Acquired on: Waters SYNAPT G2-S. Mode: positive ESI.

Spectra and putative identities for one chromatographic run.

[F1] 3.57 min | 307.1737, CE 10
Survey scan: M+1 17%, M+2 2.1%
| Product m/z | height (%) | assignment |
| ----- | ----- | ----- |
| 89.038 | 8 |  |
| 114.101 | 5 |  |
| 117.033 | 24 | C8H5O+ |
| 131.127 | 10 |  |
| 145.027 | 45 | C9H5O2+ |
| 146.029 | 10 |  |
| 177.053 | 100 |  |
| 178.057 | 11 |  |
| 290.148 | 10 | C15H20N3O3+ |
| 307.173 | 72 | C15H23N4O3+ precursor |
Annotation: Level 3: C15H22N4O3 | [M+H]+ | Feruloyl agmatine or isomer | COc1cc(C=CC(=O)NCCCCN=C(N)N)ccc1O

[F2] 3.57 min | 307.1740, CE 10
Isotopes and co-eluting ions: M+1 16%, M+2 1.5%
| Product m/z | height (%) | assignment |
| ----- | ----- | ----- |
| 89.038 | 14 |  |
| 114.104 | 13 |  |
| 117.033 | 31 | C8H5O+ |
| 131.129 | 6 | C5H15N4+ |
| 145.027 | 45 | C9H5O2+ |
| 149.059 | 12 | C9H9O2+ |
| 177.054 | 79 | C10H9O3+ |
| 280.089 | 7 |  |
| 290.147 | 15 |  |
| 307.174 | 100 | C15H23N4O3+ precursor |
Annotation: Formula C15H22N4O3, ion [M+H]+. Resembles Feruloyl agmatine (COc1cc(C=CC(=O)NCCCCN=C(N)N)ccc1O) but not peak for peak; possibly an isomer.

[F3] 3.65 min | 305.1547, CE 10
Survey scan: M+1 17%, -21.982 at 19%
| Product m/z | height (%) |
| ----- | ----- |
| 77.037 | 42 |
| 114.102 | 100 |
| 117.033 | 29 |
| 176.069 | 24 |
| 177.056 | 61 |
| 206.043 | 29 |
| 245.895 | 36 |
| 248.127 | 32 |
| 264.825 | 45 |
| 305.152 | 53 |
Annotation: No annotation.

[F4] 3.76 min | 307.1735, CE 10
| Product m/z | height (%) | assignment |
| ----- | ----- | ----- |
| 89.038 | 16 |  |
| 114.103 | 7 | C5H12N3+ |
| 117.033 | 17 | C8H5O+ |
| 145.028 | 63 | C9H5O2+ |
| 147.031 | 5 |  |
| 149.057 | 7 |  |
| 177.053 | 82 |  |
| 265.154 | 5 |  |
| 290.146 | 14 |  |
| 307.173 | 100 | C15H23N4O3+ precursor |
Annotation: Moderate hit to Feruloyl agmatine, COc1cc(C=CC(=O)NCCCCN=C(N)N)ccc1O; C15H22N4O3 as [M+H]+. The formula is firmer than the structure.

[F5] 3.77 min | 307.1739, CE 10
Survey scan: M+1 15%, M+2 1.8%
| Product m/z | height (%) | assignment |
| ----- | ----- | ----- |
| 89.038 | 9 |  |
| 117.033 | 19 | C8H5O+ |
| 145.028 | 60 | C9H5O2+ |
| 146.032 | 5 |  |
| 157.108 | 3 |  |
| 177.053 | 72 | C10H9O3+ |
| 247.142 | 5 | C14H19N2O2+ |
| 248.127 | 10 | C14H18NO3+ |
| 290.148 | 14 | C15H20N3O3+ |
| 307.174 | 100 | C15H23N4O3+ precursor |
Annotation: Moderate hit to Feruloyl agmatine, c1cc(C=CC(=O)NCCCCN=C(N)N)cc(OC)c1O; C15H22N4O3 as [M+H]+. The formula is firmer than the structure.

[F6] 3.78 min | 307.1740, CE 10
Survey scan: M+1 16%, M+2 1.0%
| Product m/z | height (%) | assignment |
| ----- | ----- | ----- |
| 89.039 | 4 |  |
| 114.101 | 6 |  |
| 117.033 | 13 | C8H5O+ |
| 145.027 | 47 | C9H5O2+ |
| 149.059 | 9 | C9H9O2+ |
| 177.053 | 52 | C10H9O3+ |
| 178.059 | 8 |  |
| 247.143 | 8 | C14H19N2O2+ |
| 290.150 | 21 | C15H20N3O3+ |
| 307.174 | 100 | C15H23N4O3+ precursor |
Annotation: Tentative: Feruloyl agmatine (C15H22N4O3, [M+H]+), C(N)(N)=NCCCCNC(=O)C=Cc1ccc(O)c(OC)c1, or a close isomer.

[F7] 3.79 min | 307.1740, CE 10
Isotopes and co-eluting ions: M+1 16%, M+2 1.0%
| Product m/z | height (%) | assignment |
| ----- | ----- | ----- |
| 89.038 | 4 |  |
| 114.102 | 7 | C5H12N3+ |
| 117.032 | 18 |  |
| 145.028 | 35 | C9H5O2+ |
| 149.058 | 6 | C7H7N3O+• |
| 177.053 | 58 | C10H9O3+ |
| 178.058 | 9 |  |
| 248.127 | 7 | C14H18NO3+ |
| 250.897 | 4 |  |
| 307.174 | 100 | C15H23N4O3+ precursor |
Annotation: C15H22N4O3, [M+H]+: Feruloyl agmatine or an isomer (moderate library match). COc1cc(C=CC(=O)NCCCCN=C(N)N)ccc1O

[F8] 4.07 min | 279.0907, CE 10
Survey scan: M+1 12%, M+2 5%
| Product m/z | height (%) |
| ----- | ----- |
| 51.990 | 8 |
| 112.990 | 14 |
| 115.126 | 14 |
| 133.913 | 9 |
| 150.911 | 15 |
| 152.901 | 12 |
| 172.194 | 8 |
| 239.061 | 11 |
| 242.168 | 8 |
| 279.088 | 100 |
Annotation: Not annotated.

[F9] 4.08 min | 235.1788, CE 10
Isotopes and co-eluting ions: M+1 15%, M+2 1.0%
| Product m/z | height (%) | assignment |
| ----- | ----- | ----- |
| 58.066 | 4 |  |
| 86.096 | 90 | C5H12N+ |
| 87.099 | 4 |  |
| 136.919 | 4 |  |
| 151.925 | 6 |  |
| 156.889 | 4 |  |
| 172.918 | 6 |  |
| 180.008 | 6 |  |
| 195.910 | 7 |  |
| 235.179 | 100 | C14H23N2O+ precursor |
Annotation: C14H23N2O+; most likely C14H22N2O as [M+H]+. No structure assigned. (p = 0.95)

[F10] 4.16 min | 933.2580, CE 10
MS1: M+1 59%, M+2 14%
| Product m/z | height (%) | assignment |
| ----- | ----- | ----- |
| 143.087 | 2 |  |
| 316.053 | 3 |  |
| 317.063 | 100 | C16H13O7+ |
| 318.067 | 14 |  |
| 479.116 | 9 | C22H23O12+ |
| 482.452 | 2 |  |
| 771.205 | 9 |  |
| 772.214 | 5 |  |
| 915.915 | 2 |  |
| 933.255 | 39 | C43H49O23+ precursor |
Annotation: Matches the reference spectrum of Petunidin-3-coumaroyl rutinoside-5-glucoside. Formula C43H49O23, ion [M]+, structure COc1cc(-c2[o+]c3cc(O)cc(OC4OC(CO)C(O)C(O)C4O)c3cc2OC2OC(COC3OC(C)C(OC(=O)C=Cc4ccc(O)cc4)C(O)C3O)C(O)C(O)C2O)cc(O)c1O. No standard was run, so an isomer is possible.

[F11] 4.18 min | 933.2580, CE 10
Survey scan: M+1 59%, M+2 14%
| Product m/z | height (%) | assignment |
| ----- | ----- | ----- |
| 317.063 | 100 | C16H13O7+ |
| 318.067 | 11 |  |
| 319.066 | 4 | C12H15O10+ |
| 479.113 | 12 |  |
| 559.152 | 2 |  |
| 771.207 | 8 |  |
| 772.205 | 2 |  |
| 773.220 | 2 |  |
| 933.258 | 50 | C43H49O23+ precursor |
Annotation: [M]+ of Petunidin-3-coumaroyl rutinoside-5-glucoside (C43H49O23); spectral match. COc1cc(-c2[o+]c3cc(O)cc(OC4OC(CO)C(O)C(O)C4O)c3cc2OC2OC(COC3OC(C)C(OC(=O)C=Cc4ccc(O)cc4)C(O)C3O)C(O)C(O)C2O)cc(O)c1O Stereochemistry is not determined.

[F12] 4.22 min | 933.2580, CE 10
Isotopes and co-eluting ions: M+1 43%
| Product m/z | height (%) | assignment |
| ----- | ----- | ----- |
| 177.788 | 4 |  |
| 317.064 | 100 | C16H13O7+ |
| 318.066 | 28 |  |
| 479.117 | 19 | C22H23O12+ |
| 566.089 | 7 |  |
| 646.110 | 4 |  |
| 771.216 | 17 |  |
| 772.211 | 12 |  |
| 808.571 | 5 |  |
| 933.261 | 78 | C43H49O23+ precursor |
Annotation: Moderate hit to Petunidin-3-coumaroyl rutinoside-5-glucoside, C1(COC2OC(C)C(OC(=O)C=Cc3ccc(O)cc3)C(O)C2O)OC(Oc2cc3c(OC4OC(CO)C(O)C(O)C4O)cc(O)cc3[o+]c2-c2cc(O)c(O)c(OC)c2)C(O)C(O)C1O; C43H49O23 as [M]+. The formula is firmer than the structure.

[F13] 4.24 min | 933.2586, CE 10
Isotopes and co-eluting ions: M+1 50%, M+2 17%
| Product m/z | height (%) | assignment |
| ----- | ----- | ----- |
| 315.049 | 3 |  |
| 317.063 | 100 | C16H13O7+ |
| 318.066 | 13 |  |
| 337.688 | 2 |  |
| 479.103 | 2 |  |
| 479.116 | 6 | C22H23O12+ |
| 482.586 | 2 |  |
| 584.762 | 3 |  |
| 771.215 | 9 |  |
| 933.257 | 36 | C43H49O23+ precursor |
Annotation: [M]+ of C43H49O23. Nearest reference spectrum Petunidin-3-coumaroyl rutinoside-5-glucoside, COc1cc(-c2[o+]c3cc(O)cc(OC4OC(CO)C(O)C(O)C4O)c3cc2OC2OC(COC3OC(C)C(OC(=O)C=Cc4ccc(O)cc4)C(O)C3O)C(O)C(O)C2O)cc(O)c1O; the fit is partial, so an isomer is as likely.

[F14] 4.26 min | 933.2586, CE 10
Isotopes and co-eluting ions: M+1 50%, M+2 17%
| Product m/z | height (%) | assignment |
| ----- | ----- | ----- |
| 317.063 | 100 | C16H13O7+ |
| 318.061 | 9 |  |
| 318.067 | 17 |  |
| 479.114 | 16 |  |
| 480.112 | 5 |  |
| 728.613 | 5 |  |
| 771.208 | 27 | C37H39O18+ |
| 772.218 | 15 | C37H40O18+• |
| 933.255 | 41 | C43H49O23+ precursor |
| 933.269 | 34 | C43H49O23+ precursor |
Annotation: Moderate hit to Petunidin-3-coumaroyl rutinoside-5-glucoside, COc1cc(-c2[o+]c3cc(O)cc(OC4OC(CO)C(O)C(O)C4O)c3cc2OC2OC(COC3OC(C)C(OC(=O)C=Cc4ccc(O)cc4)C(O)C3O)C(O)C(O)C2O)cc(O)c1O; C43H49O23 as [M]+. The formula is firmer than the structure.

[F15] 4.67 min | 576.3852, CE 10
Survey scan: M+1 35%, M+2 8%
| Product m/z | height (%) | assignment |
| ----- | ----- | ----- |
| 133.099 | 1 |  |
| 135.116 | 1 | C10H15+ |
| 161.132 | 1 | C12H17+ |
| 255.209 | 6 | C19H27+ |
| 256.213 | 1 |  |
| 396.320 | 1 |  |
| 396.327 | 1 | C27H42NO+ |
| 414.329 | 1 | C31H42+• |
| 435.269 | 1 |  |
| 576.385 | 100 | C33H54NO7+ precursor |
Annotation: C33H54NO7+; most likely C33H53NO7 as [M+H]+. No structure assigned. (p = 0.92)

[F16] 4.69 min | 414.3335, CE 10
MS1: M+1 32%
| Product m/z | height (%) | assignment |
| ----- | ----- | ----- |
| 93.068 | 2 |  |
| 119.086 | 3 | C9H11+ |
| 159.117 | 3 | C12H15+ |
| 161.131 | 9 | C12H17+ |
| 164.115 | 2 |  |
| 185.131 | 3 | C14H17+ |
| 255.209 | 13 | C19H27+ |
| 256.215 | 5 |  |
| 273.218 | 4 |  |
| 414.333 | 100 | C27H44NO2+ precursor |
Annotation: Composition C27H44NO2+; not identified further. May be an in-source fragment. (p = 0.94)

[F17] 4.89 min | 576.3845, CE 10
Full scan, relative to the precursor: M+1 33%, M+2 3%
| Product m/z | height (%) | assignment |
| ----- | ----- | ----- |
| 114.094 | 1 |  |
| 157.100 | 3 | C12H13+ |
| 158.102 | 1 |  |
| 159.115 | 1 |  |
| 253.193 | 2 | C19H25+ |
| 464.317 | 1 | C30H42NO3+ |
| 558.373 | 4 | C33H52NO6+ |
| 559.381 | 2 | C33H53NO6+• |
| 560.374 | 1 |  |
| 576.385 | 100 | C33H54NO7+ precursor |
Annotation: Composition C33H54NO7+; not identified further. (p = 1.00)

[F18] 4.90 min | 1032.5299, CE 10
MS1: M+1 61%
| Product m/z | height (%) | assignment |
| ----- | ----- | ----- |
| 253.188 | 1 |  |
| 396.320 | 2 |  |
| 414.334 | 4 | C27H44NO2+ |
| 682.613 | 1 |  |
| 782.366 | 1 | C31H60NO21+ |
| 847.590 | 1 |  |
| 883.843 | 1 |  |
| 895.504 | 1 |  |
| 1015.516 | 1 |  |
| 1032.528 | 100 | C50H82NO21+ precursor |
Annotation: Composition C50H82NO21+; not identified further. (p = 0.97).
Chance of each structure for C50H81NO21 [M+H]+: Dehydrotomatine, CC1CCC2(NC1)OC1CC3C4CC=C5CC(OC6OC(CO)C(OC7OC(CO)C(O)C(OC8OCC(O)C(O)C8O)C7OC7OC(CO)C(O)C(O)C7O)C(O)C6O)CCC5(C)C4CCC3(C)C1C2C: 0.18 | CC1CCC2(C)C(=NC1)OC1CC3C4CCC5CC(OC6OC(CO)C(OC7OC(CO)C(O)C(OC8OCC(O)C(O)C8O)C7OC7OC(CO)C(O)C(O)C7O)C(O)C6O)CCC5(C)C4CCC3(C)C12: 0.09 | CC1CC(O)C2C(C)C3C(CC4C5CC=C6CC(OC7OC(CO)C(OC8OC(CO)C(O)C(OC9OCC(O)C(O)C9O)C8OC8OC(CO)C(O)C(O)C8O)C(O)C7O)CCC6(C)C5CCC43C)N2C1: 0.05 | none of these: 0.68

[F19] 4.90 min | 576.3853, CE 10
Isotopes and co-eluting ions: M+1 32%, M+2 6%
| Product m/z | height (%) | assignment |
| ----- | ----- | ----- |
| 97.028 | 1 | C5H5O2+ |
| 157.099 | 1 |  |
| 197.129 | 1 |  |
| 253.194 | 2 | C19H25+ |
| 340.853 | 1 |  |
| 396.320 | 1 |  |
| 558.374 | 4 | C33H52NO6+ |
| 559.382 | 1 | C33H53NO6+• |
| 576.385 | 100 | C33H54NO7+ precursor |
Annotation: C33H54NO7+; most likely C33H53NO7 as [M+H]+. No structure assigned. (p = 0.91).
Chance of each structure for C33H53NO7 [M+H]+: 3beta-{O-glucopyranosyloxy}-22alphaN-spirosol-5-ene, CC1CCC2(NC1)OC1CC3C4CC=C5CC(OC6OC(CO)C(O)C(O)C6O)CCC5(C)C4CCC3(C)C1C2C: 0.45 | CC1CCC2(NC1)OC1CC3C4CC=C5CC(OC6C(O)C(O)OC(CO)C6O)CCC5(C)C4CCC3(C)C1C2C (in silico): 0.05 | CC1CC(O)C2C(C)C3C(CC4C5CC=C6CC(OC7OC(CO)C(O)C(O)C7O)CCC6(C)C5CCC43C)N2C1: 0.05 | none of these: 0.45

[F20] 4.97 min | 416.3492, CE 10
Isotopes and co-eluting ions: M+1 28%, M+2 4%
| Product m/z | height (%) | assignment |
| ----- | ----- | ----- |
| 105.069 | 1 |  |
| 147.116 | 1 |  |
| 159.115 | 1 |  |
| 161.131 | 4 | C12H17+ |
| 162.135 | 1 |  |
| 255.208 | 6 | C19H27+ |
| 273.219 | 3 | C19H29O+ |
| 398.339 | 8 | C27H44NO+ |
| 399.343 | 4 |  |
| 416.350 | 100 | C27H46NO2+ precursor |
Annotation: C27H45NO2, [M+H]+: Tomatidine or an isomer (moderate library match). CC1CCC2(NC1)OC1CC3C4CCC5CC(O)CCC5(C)C4CCC3(C)C1C2C

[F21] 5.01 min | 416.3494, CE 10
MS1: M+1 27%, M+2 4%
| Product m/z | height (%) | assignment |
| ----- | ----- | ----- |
| 126.126 | 1 |  |
| 133.099 | 1 |  |
| 147.115 | 1 |  |
| 161.131 | 5 | C12H17+ |
| 255.209 | 5 | C19H27+ |
| 256.212 | 1 |  |
| 273.220 | 3 | C19H29O+ |
| 398.339 | 10 | C27H44NO+ |
| 399.339 | 3 |  |
| 416.349 | 100 | C27H46NO2+ precursor |
Annotation: C27H45NO2, [M+H]+: Tomatidine or an isomer (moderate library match). C12CCC3(C)C(CC4OC5(CCC(C)CN5)C(C)C43)C1CCC1CC(O)CCC12C

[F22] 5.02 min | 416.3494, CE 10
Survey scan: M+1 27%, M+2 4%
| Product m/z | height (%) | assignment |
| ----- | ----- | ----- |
| 105.070 | 2 | C8H9+ |
| 126.125 | 1 |  |
| 145.102 | 1 |  |
| 161.131 | 7 |  |
| 255.209 | 5 | C19H27+ |
| 273.219 | 4 | C19H29O+ |
| 274.221 | 1 |  |
| 398.339 | 11 | C27H44NO+ |
| 399.338 | 3 |  |
| 416.350 | 100 | C27H46NO2+ precursor |
Annotation: Composition C27H46NO2+; not identified further. May be an in-source fragment. (p = 1.00)

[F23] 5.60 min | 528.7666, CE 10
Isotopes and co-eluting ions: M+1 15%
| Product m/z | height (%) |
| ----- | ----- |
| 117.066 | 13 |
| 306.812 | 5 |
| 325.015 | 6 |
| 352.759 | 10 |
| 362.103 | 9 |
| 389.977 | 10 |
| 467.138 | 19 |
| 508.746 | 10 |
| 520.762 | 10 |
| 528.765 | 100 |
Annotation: Unknown.

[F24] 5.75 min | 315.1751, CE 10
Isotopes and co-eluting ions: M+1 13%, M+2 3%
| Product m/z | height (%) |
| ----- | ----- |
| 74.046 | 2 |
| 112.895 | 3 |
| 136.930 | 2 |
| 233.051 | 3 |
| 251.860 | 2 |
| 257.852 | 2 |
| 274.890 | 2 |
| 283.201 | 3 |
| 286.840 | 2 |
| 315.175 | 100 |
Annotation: Not annotated.

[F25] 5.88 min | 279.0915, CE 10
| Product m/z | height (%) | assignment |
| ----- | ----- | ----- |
| 133.874 | 9 |  |
| 155.912 | 10 |  |
| 157.896 | 8 |  |
| 171.867 | 13 |  |
| 173.053 | 7 |  |
| 201.046 | 100 | C12H10OP+ |
| 220.921 | 16 |  |
| 229.265 | 7 |  |
| 261.326 | 14 |  |
| 279.093 | 60 | C18H16OP+ precursor |
Annotation: [M+H]+ of C18H15OP: Triphenylphosphine oxide, O=P(c1ccccc1)(c1ccccc1)c1ccccc1, or an isomer much like it. (p = 0.95).
Chance of each structure for C18H15OP [M+H]+: Triphenylphosphine oxide, O=P(c1ccccc1)(c1ccccc1)c1ccccc1: 0.44 | 2-diphenylphosphanylphenol, Oc1ccccc1P(c1ccccc1)c1ccccc1: 0.05 | none of these: 0.51

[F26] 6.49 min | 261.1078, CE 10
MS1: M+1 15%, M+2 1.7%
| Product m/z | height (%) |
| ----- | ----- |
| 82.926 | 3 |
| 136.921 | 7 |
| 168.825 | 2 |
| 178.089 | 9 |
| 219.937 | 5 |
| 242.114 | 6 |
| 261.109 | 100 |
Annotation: Unassigned.

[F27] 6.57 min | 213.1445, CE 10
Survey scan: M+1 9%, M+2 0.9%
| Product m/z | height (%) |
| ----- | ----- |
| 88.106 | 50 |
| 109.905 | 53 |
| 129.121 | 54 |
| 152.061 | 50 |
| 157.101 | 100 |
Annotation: No confident match or formula.

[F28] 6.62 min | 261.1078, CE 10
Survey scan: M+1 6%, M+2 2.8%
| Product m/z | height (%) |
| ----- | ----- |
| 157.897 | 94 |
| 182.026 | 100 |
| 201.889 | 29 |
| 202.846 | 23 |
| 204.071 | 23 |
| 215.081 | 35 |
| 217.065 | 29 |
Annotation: No confident match or formula.

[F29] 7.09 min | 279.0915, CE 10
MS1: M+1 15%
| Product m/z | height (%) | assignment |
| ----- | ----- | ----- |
| 96.927 | 7 |  |
| 154.077 | 9 |  |
| 173.047 | 8 |  |
| 198.932 | 18 |  |
| 200.860 | 18 |  |
| 201.045 | 100 | C12H10OP+ (piece *P(=O)(c1ccccc1)c1ccccc1) |
| 202.049 | 16 |  |
| 213.211 | 21 |  |
| 242.072 | 11 |  |
| 279.092 | 24 | C18H16OP+ precursor |
Annotation: C18H15OP, seen as [M+H]+; assigned to Triphenylphosphine oxide, O=P(c1ccccc1)(c1ccccc1)c1ccccc1. (p = 1.00).
Chance of each structure for C18H15OP [M+H]+: Triphenylphosphine oxide, O=P(c1ccccc1)(c1ccccc1)c1ccccc1: 1.00 | none of these: 0.00

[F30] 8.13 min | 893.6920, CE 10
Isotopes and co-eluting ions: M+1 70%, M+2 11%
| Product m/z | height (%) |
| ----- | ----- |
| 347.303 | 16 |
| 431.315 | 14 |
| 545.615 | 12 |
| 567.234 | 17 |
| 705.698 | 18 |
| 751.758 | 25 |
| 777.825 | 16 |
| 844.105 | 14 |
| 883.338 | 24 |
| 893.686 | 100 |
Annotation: No confident match or formula.

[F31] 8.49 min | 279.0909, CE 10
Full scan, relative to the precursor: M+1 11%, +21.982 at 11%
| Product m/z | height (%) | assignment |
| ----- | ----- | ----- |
| 119.087 | 19 |  |
| 124.086 | 15 |  |
| 173.050 | 27 |  |
| 174.052 | 10 |  |
| 201.045 | 100 | C12H10OP+ (piece *P(=O)(c1ccccc1)c1ccccc1) |
| 202.047 | 13 |  |
| 202.053 | 16 | C12H11OP+• |
| 220.908 | 10 |  |
| 239.011 | 9 |  |
| 279.090 | 94 | C18H16OP+ precursor |
Annotation: C18H15OP, seen as [M+H]+; assigned to Triphenylphosphine oxide, O=P(c1ccccc1)(c1ccccc1)c1ccccc1. (p = 1.00).
Chance of each structure for C18H15OP [M+H]+: Triphenylphosphine oxide, O=P(c1ccccc1)(c1ccccc1)c1ccccc1: 1.00 | none of these: 0.00

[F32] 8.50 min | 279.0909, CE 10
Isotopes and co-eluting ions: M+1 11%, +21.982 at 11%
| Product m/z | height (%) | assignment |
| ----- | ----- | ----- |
| 114.968 | 9 |  |
| 154.077 | 9 |  |
| 172.116 | 14 |  |
| 194.880 | 10 |  |
| 201.045 | 100 | C12H10OP+ (piece *P(=O)(c1ccccc1)c1ccccc1) |
| 201.050 | 20 |  |
| 202.049 | 21 |  |
| 213.884 | 13 |  |
| 221.152 | 11 |  |
| 279.092 | 39 | C18H16OP+ precursor |
Annotation: C18H15OP, seen as [M+H]+; assigned to Triphenylphosphine oxide, O=P(c1ccccc1)(c1ccccc1)c1ccccc1. (p = 1.00).
Chance of each structure for C18H15OP [M+H]+: Triphenylphosphine oxide, O=P(c1ccccc1)(c1ccccc1)c1ccccc1: 1.00 | none of these: 0.00

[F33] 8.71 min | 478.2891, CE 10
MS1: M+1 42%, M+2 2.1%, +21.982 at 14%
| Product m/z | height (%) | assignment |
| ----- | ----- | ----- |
| 69.068 | 20 |  |
| 165.093 | 32 |  |
| 199.172 | 20 |  |
| 274.079 | 23 |  |
| 281.000 | 50 |  |
| 337.271 | 100 | C21H37O3+ |
| 338.272 | 33 |  |
| 339.274 | 38 |  |
| 399.019 | 71 |  |
| 414.811 | 20 |  |
Annotation: Lipid: LPE 18:2 (C23H44NO7P, [M+H]+).

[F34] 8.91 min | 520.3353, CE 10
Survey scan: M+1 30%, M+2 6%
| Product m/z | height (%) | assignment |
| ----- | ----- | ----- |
| 72.019 | 14 |  |
| 72.032 | 15 |  |
| 104.106 | 21 | C5H14NO+ |
| 184.073 | 79 | C5H15NO4P+ |
| 450.167 | 26 |  |
| 461.043 | 20 |  |
| 502.079 | 25 |  |
| 503.333 | 21 |  |
| 505.331 | 21 |  |
| 520.339 | 100 | C26H51NO7P+ precursor |
Annotation: Fragments are those of a lysophosphatidylcholine. Mass fits LPC 18:2, C26H50NO7P, as [M+H]+.

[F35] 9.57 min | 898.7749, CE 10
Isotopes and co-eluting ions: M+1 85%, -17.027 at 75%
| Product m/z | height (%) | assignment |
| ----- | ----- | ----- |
| 599.496 | 34 |  |
| 601.179 | 17 |  |
| 601.510 | 100 |  |
| 602.520 | 13 |  |
| 603.529 | 20 | C39H71O4+ |
| 776.062 | 14 |  |
| 806.112 | 13 |  |
| 840.352 | 12 |  |
| 881.743 | 12 |  |
| 898.779 | 39 | C57H104NO6+ precursor |
Annotation: Level 3: TG 54:5 | C57H100O6 | [M+NH4]+.

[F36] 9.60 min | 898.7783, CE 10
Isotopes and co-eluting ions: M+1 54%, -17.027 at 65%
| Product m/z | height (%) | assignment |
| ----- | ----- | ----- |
| 95.084 | 13 |  |
| 263.240 | 12 |  |
| 264.234 | 13 |  |
| 570.227 | 14 |  |
| 599.499 | 29 | C39H67O4+ |
| 601.507 | 30 | C38H67NO4+• |
| 601.518 | 19 | C39H69O4+ |
| 602.518 | 49 |  |
| 682.799 | 14 |  |
| 898.774 | 100 | C57H104NO6+ precursor |
Annotation: Precursor ion composition C57H104NO6+; no structure assigned.

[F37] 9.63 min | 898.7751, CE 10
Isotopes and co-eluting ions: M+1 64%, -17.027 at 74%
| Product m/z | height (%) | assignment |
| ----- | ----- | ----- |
| 263.235 | 26 | C18H31O+ |
| 447.350 | 16 | C31H45NO+• |
| 599.497 | 63 |  |
| 600.487 | 25 |  |
| 601.516 | 100 | C39H69O4+ |
| 603.519 | 16 |  |
| 702.565 | 17 | C43H76NO6+ |
| 872.749 | 16 |  |
| 898.762 | 22 |  |
| 898.782 | 71 | C57H104NO6+ precursor |
Annotation: [M+NH4]+ of TG 54:5, C57H100O6 (rule-based lipid annotation). Only the total of carbons and double bonds is known.

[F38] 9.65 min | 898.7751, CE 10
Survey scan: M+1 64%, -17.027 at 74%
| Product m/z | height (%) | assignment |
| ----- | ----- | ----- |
| 95.082 | 8 |  |
| 335.168 | 9 |  |
| 337.268 | 9 |  |
| 339.282 | 8 |  |
| 599.504 | 29 | C39H67O4+ |
| 601.510 | 100 |  |
| 603.527 | 10 |  |
| 850.275 | 10 |  |
| 881.738 | 19 |  |
| 898.779 | 88 | C57H104NO6+ precursor |
Annotation: [M+NH4]+ of TG 54:5, C57H100O6 (rule-based lipid annotation).
